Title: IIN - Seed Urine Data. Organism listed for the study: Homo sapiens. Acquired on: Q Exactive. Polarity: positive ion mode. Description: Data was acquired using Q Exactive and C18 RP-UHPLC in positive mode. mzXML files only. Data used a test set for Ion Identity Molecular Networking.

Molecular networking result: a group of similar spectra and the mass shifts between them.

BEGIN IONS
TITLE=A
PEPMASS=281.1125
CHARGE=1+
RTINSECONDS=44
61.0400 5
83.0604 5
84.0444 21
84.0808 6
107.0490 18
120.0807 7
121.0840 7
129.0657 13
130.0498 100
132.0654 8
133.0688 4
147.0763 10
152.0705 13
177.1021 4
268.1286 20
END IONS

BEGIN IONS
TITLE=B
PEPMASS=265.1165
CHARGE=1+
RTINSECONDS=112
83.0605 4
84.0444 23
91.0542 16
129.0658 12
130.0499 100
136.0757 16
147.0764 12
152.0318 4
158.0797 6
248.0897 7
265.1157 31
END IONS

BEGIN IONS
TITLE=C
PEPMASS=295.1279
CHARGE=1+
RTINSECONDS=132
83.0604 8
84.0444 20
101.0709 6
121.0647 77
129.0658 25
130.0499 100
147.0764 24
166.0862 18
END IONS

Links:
B to C: +30.0114, +CH2O
B to A: +15.9960, +O

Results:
B: Phenylacetylglutamine, C13H16N2O4, [M+H]+, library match (level 2). SMILES C(=O)(Cc1ccccc1)NC(CCC(N)=O)C(=O)O. (Carboxylic acids and derivatives)
C: Level 3: related to the [M+H]+ ion of a known compound, NC(=O)CCC(NC(=O)CCc1ccccc1)C(=O)O, with +O (+15.9949 Da). 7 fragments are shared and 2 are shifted. Formula C14H18N2O5, [M+H]+. Suggests an extra oxygen (hydroxylated or oxidized form).
A: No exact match. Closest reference: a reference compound, NC(=O)CCC(NC(=O)CCc1ccccc1)C(=O)O ([M+H]+ 279.1339), shifted by +1.9793 (+O -CH2). 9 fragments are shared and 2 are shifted. Formula C13H16N2O5, [M+H]+. The formula is firmer than the structure.
